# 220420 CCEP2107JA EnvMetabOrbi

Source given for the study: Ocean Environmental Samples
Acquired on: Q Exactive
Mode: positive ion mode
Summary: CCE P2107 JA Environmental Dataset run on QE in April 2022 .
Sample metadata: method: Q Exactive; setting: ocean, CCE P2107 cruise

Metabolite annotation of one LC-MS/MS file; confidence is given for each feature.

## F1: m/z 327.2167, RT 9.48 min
TOP, > 50 % | 151.112 [C10H15O+]; 237.148 [C14H21O3+ (C4H10O2 lost)]; 193.122 [C12H17O2+]
HIGH, 20–50 % | 133.101 [C10H13+]; 93.070 [C7H9+]; 121.101 [C9H13+]; 149.096 [C10H13O+]
MID, 5–20 % | 98.984; 95.086 [C7H11+]; 81.070 [C6H9+]; 87.044 [C4H7O2+]; 107.086 [C8H11+]; 119.086 [C9H11+]; 105.070 [C8H9+]; 109.065 [C7H9O+]; 175.112 [C12H15O+]; 123.081 [C8H11O+]; 95.049 [C6H7O+]; 133.065 [C9H9O+]; 131.086 [C10H11+]; 267.138; 109.101 [C8H13+]; 137.096 [C9H13O+]; 117.091 [C6H13O2+]; 107.050 [C7H7O+]; 253.124; 147.117 [C11H15+]; 145.101 [C11H13+]
Which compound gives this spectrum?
C18H31O5+; most likely C18H30O5 as [M+H]+. No structure assigned.

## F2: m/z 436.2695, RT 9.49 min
TOP, > 50 % | 209.117 [C12H17O3+]; 131.086 [C10H11+]
HIGH, 20–50 % | 191.107 [C12H15O2+]; 149.096 [C10H13O+]
MID, 5–20 % | 145.101 [C11H13+]; 121.065 [C8H9O+]; 163.112 [C11H15O+]; 107.086 [C8H11+]
LOW, ≤ 5 % | 121.101 [C9H13+]; 93.070 [C7H9+]; 165.091 [C10H13O2+]
What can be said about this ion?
C24H38NO6+; most likely C24H34O6 as [M+NH4]+. No structure assigned.

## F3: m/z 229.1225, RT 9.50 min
TOP, > 50 % | 229.123 [C15H17O2+ (precursor)]; 81.034 [C5H5O+]; 169.086; 161.096 [C11H13O+ (C4H4O lost)]
HIGH, 20–50 % | 187.112 [C13H15O+ (C2H2O lost)]; 185.096 [C13H13O+ (C2H4O lost)]; 214.099 [C14H14O2+•]; 91.054 [C7H7+]; 109.065 [C7H9O+]
MID, 5–20 % | 137.060 [C8H9O2+ (C7H8 lost)]; 119.086 [C9H11+]; 165.055; 105.070 [C8H9+]; 133.101 [C10H13+ (C5H4O2 lost)]; 197.081; 79.055 [C6H7+]; 159.117 [C12H15+ (C3H2O2 lost)]; 143.070; 93.070 [C7H9+]; 151.076 [C9H11O2+ (C6H6 lost)]; 95.049 [C6H7O+]; 145.065 [C10H9O+ (C5H8O lost)]; 81.070 [C6H9+]; 123.044 [C7H7O2+]
LOW, ≤ 5 % | 141.091 [C8H13O2+ (C7H4 lost)]; 143.086 [C11H11+ (C4H6O2 lost)]; 123.080 [C8H11O+]; 183.117 [C14H15+ (CH2O2 lost)]
Identity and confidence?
The ion is C15H17O2+.

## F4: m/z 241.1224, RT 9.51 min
TOP, > 50 % | 213.128 [C15H17O+ (CO lost)]; 171.081 [C12H11O+ (C4H6O lost)]
HIGH, 20–50 % | 241.123 [C16H17O2+ (precursor)]; 199.112 [C14H15O+ (C2H2O lost)]; 170.073 [C12H10O+•]
MID, 5–20 % | 149.096 [C10H13O+ (C6H4O lost)]; 198.104 [C14H14O+•]; 199.076 [C13H11O2+ (C3H6 lost)]; 209.117; 167.107; 183.081 [C13H11O+ (C3H6O lost)]; 81.034 [C5H5O+]; 121.101 [C9H13+]; 107.086 [C8H11+]; 131.086 [C10H11+]; 135.117; 223.112 [C16H15O+ (H2O lost)]; 195.117 [C15H15+ (CH2O2 lost)]; 171.116; 184.088; 143.086 [C11H11+ (C5H6O2 lost)]
LOW, ≤ 5 % | 135.081 [C9H11O+]; 181.101 [C14H13+ (C2H4O2 lost)]; 95.086 [C7H11+]; 163.112; 191.107 [C12H15O2+ (C4H2 lost)]; 81.070 [C6H9+]; 167.070
Identity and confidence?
The ion is C16H17O2+.

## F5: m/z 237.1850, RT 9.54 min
TOP, > 50 % | 121.101 [C9H13+]; 135.081 [C9H11O+]; 163.076; 161.133 [C12H17+ (C3H8O2 lost)]; 201.164 [C15H21+ (2 H2O lost)]
HIGH, 20–50 % | 195.102; 159.117 [C12H15+ (C3H10O2 lost)]; 119.086 [C9H11+]; 81.070 [C6H9+]; 95.086 [C7H11+]; 139.112 [C9H15O+ (C6H10O lost)]; 93.070 [C7H9+]
MID, 5–20 % | 219.175 [C15H23O+ (H2O lost)]; 105.070 [C8H9+]; 145.101; 107.086 [C8H11+]; 109.101 [C8H13+]; 133.101 [C10H13+]; 177.164 [C13H21+ (C2H4O2 lost)]; 237.185 [C15H25O2+ (precursor)]; 177.091; 125.096 [C8H13O+]; 131.086; 111.081 [C7H11O+]; 159.081; 163.112 [C11H15O+ (C4H10O lost)]; 91.054 [C7H7+]; 177.128 [C12H17O+ (C3H8O lost)]
What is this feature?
The ion is C15H25O2+.
Possible structures (probability): farnesoic acid, CC(C)=CCCC(C)=CCCC(C)=CC(=O)O as [M+H]+ (0.07) | CC(=CC(=O)O)CCC1C(C)(C)CCCC1(C)O as [M+H-H2O]+ (0.03) | not listed (0.90)

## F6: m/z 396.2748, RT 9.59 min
TOP, > 50 % | 185.154 [C11H21O2+]; 151.112 [C10H15O+]; 107.086 [C8H11+]
MID, 5–20 % | 169.123 [C10H17O2+]; 133.101 [C10H13+]; 109.101 [C8H13+]; 93.070 [C7H9+]; 347.185
LOW, ≤ 5 % | 109.065 [C7H9O+]
What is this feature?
C22H38NO5+; most likely C22H34O5 as [M+NH4]+. No structure assigned.

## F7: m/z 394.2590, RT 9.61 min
TOP, > 50 % | 184.097 [C9H14NO3+]; 167.071 [C9H11O3+]; 166.087 [C9H12NO2+]; 93.070 [C7H9+]; 133.101 [C10H13+]; 107.086 [C8H11+]; 106.065
HIGH, 20–50 % | 151.112 [C10H15O+]; 99.044 [C5H7O2+]; 359.222 [C22H31O4+ (H2O + NH3 lost)]; 226.180 [C13H24NO2+]; 95.086 [C7H11+]; 83.049 [C5H7O+]; 149.096 [C10H13O+]; 131.086 [C10H11+]; 345.170; 105.070 [C8H9+]; 115.039 [C5H7O3+]; 377.191; 299.164 [C19H23O3+ (C3H13NO2 lost)]; 123.081 [C8H11O+]; 109.065 [C7H9O+]; 285.149; 145.101 [C11H13+]; 81.070 [C6H9+]; 317.176; 109.101 [C8H13+]; 377.237
Which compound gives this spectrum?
The ion is C22H36NO5+.

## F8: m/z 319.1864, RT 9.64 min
TOP, > 50 % | 123.117 [C9H15+]; 84.045 [C4H6NO+]; 125.096 [C8H13O+]
HIGH, 20–50 % | 122.109; 83.049 [C5H7O+]; 107.086 [C8H11+]; 86.060 [C4H8NO+]
MID, 5–20 % | 170.118 [C9H16NO2+]; 115.039 [C5H7O3+]; 140.120; 81.070 [C6H9+]; 83.086 [C6H11+]; 112.088; 139.112 [C9H15O+]; 85.065 [C5H9O+]; 124.076 [C7H10NO+]; 97.101 [C7H13+]
LOW, ≤ 5 % | 109.101 [C8H13+]; 95.086 [C7H11+]; 82.078
Which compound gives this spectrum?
Formula C14H26N2O6 ([M+H]+), rings plus double bonds: 3. No structure assigned.

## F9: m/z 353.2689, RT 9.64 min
TOP, > 50 % | 85.101 [C6H13+]
HIGH, 20–50 % | 317.247 [C21H33O2+ (2 H2O lost)]; 299.237 [C21H31O+ (3 H2O lost)]
MID, 5–20 % | 287.237 [C20H31O+ (CH6O3 lost)]; 161.133 [C12H17+]; 95.086 [C7H11+]; 159.117 [C12H15+]; 173.133 [C13H17+]; 119.086 [C9H11+]; 105.070 [C8H9+]; 185.133 [C14H17+]; 187.148 [C14H19+]; 335.258 [C21H35O3+ (H2O lost)]; 145.101 [C11H13+]; 121.101 [C9H13+]; 107.086 [C8H11+]; 131.085 [C10H11+]; 109.101 [C8H13+]; 93.070 [C7H9+]; 81.070 [C6H9+]; 83.086 [C6H11+]; 133.101 [C10H13+]; 175.148 [C13H19+]; 197.133; 123.080 [C8H11O+]; 261.186; 157.101 [C12H13+]; 171.117 [C13H15+]
Best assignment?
C21H37O4+; most likely C21H36O4 as [M+H]+. No structure assigned.

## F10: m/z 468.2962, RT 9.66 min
TOP, > 50 % | 209.117 [C12H17O3+]; 149.096 [C10H13O+]; 167.107 [C10H15O2+]; 359.222 [C22H31O4+]; 131.086 [C10H11+]
HIGH, 20–50 % | 191.107 [C12H15O2+]; 419.245; 223.133 [C13H19O3+]; 151.112 [C10H15O+]; 145.101 [C11H13+]; 163.112 [C11H15O+]
MID, 5–20 % | 193.123 [C12H17O2+]; 107.086 [C8H11+]; 133.101 [C10H13+]; 121.065 [C8H9O+]; 93.070 [C7H9+]; 117.055 [C5H9O3+]; 121.101 [C9H13+]; 147.117 [C11H15+]; 105.070 [C8H9+]; 227.127 [C12H19O4+]; 269.138 [C14H21O5+]; 119.086 [C9H11+]; 135.081 [C9H11O+]; 205.123 [C13H17O2+]; 433.260 [C25H37O6+ (H2O + NH3 lost)]; 95.086 [C7H11+]; 81.070 [C6H9+]
What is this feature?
C25H42NO7+; most likely C25H38O7 as [M+NH4]+. No structure assigned.

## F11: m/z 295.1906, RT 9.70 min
TOP, > 50 % | 221.154 [C14H21O2+ (C3H6O2 lost)]
HIGH, 20–50 % | 221.118; 263.165 [C16H23O3+ (CH4O lost)]
MID, 5–20 % | 193.122 [C12H17O2+]; 277.216; 123.081 [C8H11O+]; 239.128 [C13H19O4+ (C4H8 lost)]; 95.086 [C7H11+]; 107.086 [C8H11+]; 121.101 [C9H13+]; 203.143 [C14H19O+ (C3H8O3 lost)]; 133.101 [C10H13+]; 109.101 [C8H13+]; 81.070 [C6H9+]; 161.097 [C11H13O+]; 99.044; 93.070 [C7H9+]; 277.180 [C17H25O3+ (H2O lost)]; 175.112 [C12H15O+]; 119.086 [C9H11+]; 245.154 [C16H21O2+ (CH6O2 lost)]; 95.049 [C6H7O+]; 235.131; 105.070 [C8H9+]; 137.097 [C9H13O+]; 295.192 [C17H27O4+ (precursor)]; 123.117 [C9H15+]; 151.112 [C10H15O+]
What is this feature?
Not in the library, but it fragments like Methyl jasmonate (CCC=CCC1C(=O)CCC1CC(=O)OC) offset by +70.0419 = +C4H6O. Ion C17H27O4+, neutral C17H26O4. Treat the relationship as a lead only.

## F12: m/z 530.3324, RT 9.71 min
TOP, > 50 % | 259.206 [C18H27O+]; 241.195 [C18H25+]; 161.133 [C12H17+]; 119.086 [C9H11+]; 133.101 [C10H13+]; 175.148 [C13H19+]; 93.070 [C7H9+]; 147.117 [C11H15+]; 105.070 [C8H9+]
HIGH, 20–50 % | 121.101 [C9H13+]; 167.070 [C9H11O3+]; 91.054 [C7H7+]; 159.117 [C12H15+]; 139.076 [C8H11O2+]; 131.086 [C10H11+]; 95.086 [C7H11+]; 171.117 [C13H15+]; 209.117 [C12H17O3+]; 81.070 [C6H9+]; 145.101 [C11H13+]; 135.117 [C10H15+]; 107.086 [C8H11+]; 210.186 [C13H24NO+]; 173.133 [C13H17+]; 185.133 [C14H17+]; 109.101 [C8H13+]; 351.254 [C21H35O4+]; 149.133 [C11H17+]
What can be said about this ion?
The ion is C27H48NO9+.

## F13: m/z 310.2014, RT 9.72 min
TOP, > 50 % | 265.144 [C15H21O4+ (C2H7N lost)]
HIGH, 20–50 % | 195.138 [C12H19O2+]; 177.055
MID, 5–20 % | 265.179 [C16H25O3+ (CH3NO lost)]; 233.118 [C14H17O3+ (C3H11NO lost)]; 269.175 [C15H25O4+ (C2H3N lost)]; 205.122 [C13H17O2+]; 107.049 [C7H7O+]; 293.175 [C17H25O4+ (NH3 lost)]; 275.201; 275.164 [C17H23O3+ (H2O + NH3 lost)]; 247.169 [C16H23O2+ (CH5NO2 lost)]; 109.101 [C8H13+]
LOW, ≤ 5 % | 215.107 [C14H15O2+ (C3H13NO2 lost)]; 135.081 [C9H11O+]; 293.211; 187.112; 159.117 [C12H15+]
What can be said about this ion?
Best ion formula, uncertain: C17H28NO4+.

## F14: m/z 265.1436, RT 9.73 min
TOP, > 50 % | 265.144 [C15H21O4+ (precursor)]; 177.055 [C10H9O3+ (C5H12O lost)]; 107.049 [C7H7O+]
HIGH, 20–50 % | 205.123 [C13H17O2+ (C2H4O2 lost)]; 233.117 [C14H17O3+ (CH4O lost)]
MID, 5–20 % | 187.112 [C13H15O+ (C2H6O3 lost)]; 215.107 [C14H15O2+ (CH6O2 lost)]; 159.044; 79.054 [C6H7+]; 159.117 [C12H15+]; 149.060 [C9H9O2+]
LOW, ≤ 5 % | 235.133 [C14H19O3+ (CH2O lost)]; 145.101 [C11H13+]; 173.096 [C12H13O+ (C3H8O3 lost)]; 177.127 [C12H17O+ (C3H4O3 lost)]
What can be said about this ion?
The ion is C15H21O4+.

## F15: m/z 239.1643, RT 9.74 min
TOP, > 50 % | 197.154 [C12H21O2+ (C2H2O lost)]; 99.044 [C5H7O2+]
HIGH, 20–50 % | 167.107 [C10H15O2+ (C4H8O lost)]
MID, 5–20 % | 95.086 [C7H11+]; 121.101 [C9H13+]; 81.070 [C6H9+]; 239.165 [C14H23O3+ (precursor)]; 161.133 [C12H17+ (C2H6O3 lost)]; 215.164; 93.070 [C7H9+]; 221.154 [C14H21O2+ (H2O lost)]; 119.086 [C9H11+]; 107.086 [C8H11+]; 133.101 [C10H13+]; 79.055 [C6H7+]; 123.080 [C8H11O+]; 179.143 [C12H19O+ (C2H4O2 lost)]; 139.112 [C9H15O+]; 111.081 [C7H11O+]; 97.065 [C6H9O+]; 109.101 [C8H13+]; 105.070 [C8H9+]
LOW, ≤ 5 % | 165.091 [C10H13O2+ (C4H10O lost)]; 149.096 [C10H13O+ (C4H10O2 lost)]
Identity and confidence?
The ion is C14H23O3+.

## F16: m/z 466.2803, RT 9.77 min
TOP, > 50 % | 165.091 [C10H13O2+]; 239.128 [C13H19O4+]; 207.102 [C12H15O3+]
MID, 5–20 % | 123.044 [C7H7O2+]; 179.107 [C11H15O2+]; 161.096 [C11H13O+]; 221.117 [C13H17O3+]; 189.091 [C12H13O2+]; 147.081 [C10H11O+]; 133.101 [C10H13+]; 119.086 [C9H11+]
LOW, ≤ 5 % | 163.112 [C11H15O+]; 95.049 [C6H7O+]
What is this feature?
C25H40NO7+; most likely C25H36O7 as [M+NH4]+. No structure assigned.

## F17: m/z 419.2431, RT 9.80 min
TOP, > 50 % | 209.117 [C12H17O3+]; 149.096 [C10H13O+]; 131.086 [C10H11+]
HIGH, 20–50 % | 167.107 [C10H15O2+]; 179.107 [C11H15O2+]; 191.107 [C12H15O2+]; 145.101 [C11H13+]; 107.086 [C8H11+]; 163.112 [C11H15O+]; 105.070 [C8H9+]; 121.065 [C8H9O+]; 133.101 [C10H13+]; 93.070 [C7H9+]; 193.123 [C12H17O2+]; 121.101 [C9H13+]
MID, 5–20 % | 151.112 [C10H15O+]; 119.086 [C9H11+]; 147.117 [C11H15+]; 91.054 [C7H7+]; 79.055 [C6H7+]; 135.081 [C9H11O+]; 109.065 [C7H9O+]; 81.070 [C6H9+]; 419.247 [C24H35O6+ (precursor)]; 167.070 [C9H11O3+]; 189.091 [C12H13O2+]; 165.091 [C10H13O2+]; 111.081 [C7H11O+]
What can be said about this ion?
The ion is C24H35O6+.

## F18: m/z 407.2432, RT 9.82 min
TOP, > 50 % | 357.207 [C22H29O4+ (CH6O2 lost)]
HIGH, 20–50 % | 301.180 [C19H25O3+]; 287.128; 329.211 [C21H29O3+ (C2H6O3 lost)]
MID, 5–20 % | 107.086 [C8H11+]; 93.070 [C7H9+]; 339.195 [C22H27O3+ (CH8O3 lost)]; 231.102 [C14H15O3+]; 133.101 [C10H13+]; 119.086 [C9H11+]; 203.107 [C13H15O2+]; 81.070 [C6H9+]; 375.218 [C22H31O5+ (CH4O lost)]; 95.086 [C7H11+]; 109.101 [C8H13+]; 149.096 [C10H13O+]; 121.101 [C9H13+]; 145.101 [C11H13+]; 311.201 [C21H27O2+ (C2H8O4 lost)]; 131.086 [C10H11+]; 259.132; 123.080 [C8H11O+]; 159.117 [C12H15+]; 95.049 [C6H7O+]; 135.081 [C9H11O+]; 121.065 [C8H9O+]; 151.111 [C10H15O+]; 185.097 [C13H13O+]
Best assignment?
C23H35O6+; most likely C23H34O6 as [M+H]+. No structure assigned.

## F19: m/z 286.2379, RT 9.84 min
TOP, > 50 % | 254.212 [C15H28NO2+ (CH4O lost)]
MID, 5–20 % | 208.206 [C14H26N+ (C2H6O3 lost)]; 95.086 [C7H11+]; 135.117 [C10H15+]; 191.180 [C14H23+ (C2H9NO3 lost)]; 236.201 [C15H26NO+ (CH6O2 lost)]; 109.101 [C8H13+]; 121.101 [C9H13+]; 81.070 [C6H9+]; 209.190 [C14H25O+ (C2H7NO2 lost)]; 152.144 [C10H18N+]; 107.086 [C8H11+]
LOW, ≤ 5 % | 83.086 [C6H11+]; 97.101 [C7H13+]; 138.128 [C9H16N+]; 251.201 [C16H27O2+ (H2O + NH3 lost)]
Which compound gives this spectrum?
The ion is C16H32NO3+.

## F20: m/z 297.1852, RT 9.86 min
TOP, > 50 % | 149.096 [C10H13O+]
MID, 5–20 % | 107.086 [C8H11+]; 297.185 [C20H25O2+ (precursor)]; 255.174 [C18H23O+ (C2H2O lost)]; 213.164 [C16H21+ (C4H4O2 lost)]
What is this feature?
The ion is C20H25O2+.
